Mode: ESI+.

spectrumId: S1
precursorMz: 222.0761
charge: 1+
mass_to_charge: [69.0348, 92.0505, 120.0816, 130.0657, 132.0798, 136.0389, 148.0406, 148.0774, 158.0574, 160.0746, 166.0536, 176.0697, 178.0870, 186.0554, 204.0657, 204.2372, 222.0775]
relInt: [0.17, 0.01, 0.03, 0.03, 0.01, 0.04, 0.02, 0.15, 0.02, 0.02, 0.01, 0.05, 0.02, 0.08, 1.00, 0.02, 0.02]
label: [null, null, null, null, null, "C7H6NO2+ (C4H6O2 lost)", null, null, null, null, null, "C10H10NO2+ (CH2O2 lost)", null, "C11H8NO2+ (2 H2O lost)", "C11H10NO3+ (H2O lost)", null, "C11H12NO4+ (precursor)"]
Annotation: C11H12NO4+; most likely C11H11NO4 as [M+H]+. No structure assigned.
Ranked candidates for C11H11NO4 [M+H]+: 2-hydroxy-5-(2-methylprop-2-enoylamino)benzoic acid, C=C(C)C(=O)Nc1ccc(O)c(C(=O)O)c1 0.16 | O=C1CCCNc2cc(C(=O)O)ccc2O1 0.05 | 5-[[(E)-but-2-enoyl]amino]-2-hydroxybenzoic acid, CC=CC(=O)Nc1ccc(O)c(C(=O)O)c1 0.04 | other 0.75

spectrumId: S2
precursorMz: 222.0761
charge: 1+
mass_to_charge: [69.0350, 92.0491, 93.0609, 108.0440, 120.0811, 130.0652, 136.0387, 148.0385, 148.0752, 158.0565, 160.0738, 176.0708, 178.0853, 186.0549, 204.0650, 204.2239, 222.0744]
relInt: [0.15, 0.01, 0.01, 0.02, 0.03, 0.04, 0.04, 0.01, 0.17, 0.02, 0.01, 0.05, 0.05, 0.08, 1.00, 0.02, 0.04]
label: [null, null, null, null, null, null, null, null, "C9H10NO+ (C2H2O3 lost)", null, null, "C10H10NO2+ (CH2O2 lost)", "C10H12NO2+ (CO2 lost)", "C11H8NO2+ (2 H2O lost)", "C11H10NO3+ (H2O lost)", null, "C11H12NO4+ (precursor)"]
Annotation: C11H12NO4+; most likely C11H11NO4 as [M+H]+. No structure assigned.
Ranked candidates for C11H11NO4 [M+H]+: 2-hydroxy-5-(2-methylprop-2-enoylamino)benzoic acid, C=C(C)C(=O)Nc1ccc(O)c(C(=O)O)c1 0.16 | O=C1CCCNc2cc(C(=O)O)ccc2O1 0.05 | 5-[[(E)-but-2-enoyl]amino]-2-hydroxybenzoic acid, CC=CC(=O)Nc1ccc(O)c(C(=O)O)c1 0.04 | other 0.75

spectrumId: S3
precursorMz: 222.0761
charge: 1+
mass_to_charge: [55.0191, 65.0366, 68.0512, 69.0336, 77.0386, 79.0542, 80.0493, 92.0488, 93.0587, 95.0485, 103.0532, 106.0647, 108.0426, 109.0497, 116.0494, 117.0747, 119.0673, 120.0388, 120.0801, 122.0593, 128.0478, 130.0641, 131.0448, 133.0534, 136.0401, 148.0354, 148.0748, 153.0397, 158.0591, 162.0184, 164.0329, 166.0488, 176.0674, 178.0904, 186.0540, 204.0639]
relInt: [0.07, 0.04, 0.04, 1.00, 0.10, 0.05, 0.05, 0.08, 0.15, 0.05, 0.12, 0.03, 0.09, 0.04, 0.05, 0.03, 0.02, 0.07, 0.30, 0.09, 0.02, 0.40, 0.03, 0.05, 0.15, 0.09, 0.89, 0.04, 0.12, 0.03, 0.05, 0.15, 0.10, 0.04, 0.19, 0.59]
label: [null, null, null, "C4H5O+ (C7H7NO3 lost)", "C6H5+ phenyl", null, "C5H6N+ (C6H6O4 lost)", "C6H6N+ (C5H6O4 lost)", null, "C6H7O+ (C5H5NO3 lost)", null, "C7H8N+ (C4H4O4 lost)", null, null, null, null, null, null, "C8H10N+ (C3H2O4 lost)", "C7H8NO+ (C4H4O3 lost)", null, null, null, null, "C7H6NO2+ (C4H6O2 lost)", null, "C9H10NO+ (C2H2O3 lost)", null, "C10H8NO+ (CH2O2 + H2O lost)", null, null, null, null, null, "C11H8NO2+ (2 H2O lost)", null]
Annotation: C11H11NO4, seen as [M+H]+. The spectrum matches 3,4,5,6-tetrahydro-2-oxo-2h-1,6-benzoxazocine-8-carboxylic acid, O=C1CCCNc2cc(C(=O)O)ccc2O1 (MSI level 2). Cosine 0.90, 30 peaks.

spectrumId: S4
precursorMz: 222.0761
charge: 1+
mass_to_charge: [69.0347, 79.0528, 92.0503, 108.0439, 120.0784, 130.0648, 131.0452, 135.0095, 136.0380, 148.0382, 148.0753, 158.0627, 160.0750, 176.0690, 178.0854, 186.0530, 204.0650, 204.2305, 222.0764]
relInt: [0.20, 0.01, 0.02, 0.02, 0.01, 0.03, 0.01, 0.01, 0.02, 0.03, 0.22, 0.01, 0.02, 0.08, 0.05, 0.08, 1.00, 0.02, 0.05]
label: [null, null, null, null, null, null, null, null, null, null, "C9H10NO+ (C2H2O3 lost)", null, null, null, "C10H12NO2+ (CO2 lost)", null, "C11H10NO3+ (H2O lost)", null, "C11H12NO4+ (precursor)"]
Annotation: C11H12NO4+; most likely C11H11NO4 as [M+H]+. No structure assigned.
Ranked candidates for C11H11NO4 [M+H]+: 2-hydroxy-5-(2-methylprop-2-enoylamino)benzoic acid, C=C(C)C(=O)Nc1ccc(O)c(C(=O)O)c1 0.16 | O=C1CCCNc2cc(C(=O)O)ccc2O1 0.05 | 5-[[(E)-but-2-enoyl]amino]-2-hydroxybenzoic acid, CC=CC(=O)Nc1ccc(O)c(C(=O)O)c1 0.04 | other 0.75

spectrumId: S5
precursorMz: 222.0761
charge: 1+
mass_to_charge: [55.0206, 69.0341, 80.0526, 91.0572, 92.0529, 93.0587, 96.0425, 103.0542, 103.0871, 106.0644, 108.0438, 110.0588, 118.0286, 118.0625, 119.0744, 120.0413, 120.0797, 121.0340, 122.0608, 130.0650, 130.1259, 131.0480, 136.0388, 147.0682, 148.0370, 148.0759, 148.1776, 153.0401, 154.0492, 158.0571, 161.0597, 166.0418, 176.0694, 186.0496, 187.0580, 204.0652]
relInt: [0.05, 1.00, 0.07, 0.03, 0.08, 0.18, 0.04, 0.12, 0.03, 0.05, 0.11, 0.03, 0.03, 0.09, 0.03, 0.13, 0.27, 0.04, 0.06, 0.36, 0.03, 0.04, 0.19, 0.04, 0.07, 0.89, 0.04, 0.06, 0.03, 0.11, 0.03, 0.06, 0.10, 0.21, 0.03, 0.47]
label: [null, "C4H5O+ (C7H7NO3 lost)", null, null, null, null, null, "C8H7+ (C3H5NO4 lost)", null, "C7H8N+ (C4H4O4 lost)", "C6H6NO+ (C5H6O3 lost)", null, null, null, null, null, null, null, "C7H8NO+ (C4H4O3 lost)", "C9H8N+ (C2H4O4 lost)", null, null, "C7H6NO2+ (C4H6O2 lost)", null, null, "C9H10NO+ (C2H2O3 lost)", null, null, null, null, null, null, null, null, null, "C11H10NO3+ (H2O lost)"]
Annotation: C11H12NO4+; most likely C11H11NO4 as [M+H]+. No structure assigned.
Ranked candidates for C11H11NO4 [M+H]+: O=C1CCCNc2cc(C(=O)O)ccc2O1 0.37 | 5-[[(E)-but-2-enoyl]amino]-2-hydroxybenzoic acid, CC=CC(=O)Nc1ccc(O)c(C(=O)O)c1 0.07 | 2-hydroxy-5-(2-methylprop-2-enoylamino)benzoic acid, C=C(C)C(=O)Nc1ccc(O)c(C(=O)O)c1 0.04 | other 0.52

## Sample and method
Organism or sample type: Ginkgo biloba
Instrument: 6520B Q-TOF LC/MS
This injection: run type: standard; material: Argaminolic A
Title: MS/MS spectra of 48 purified compounds from Ginkgo Biloba
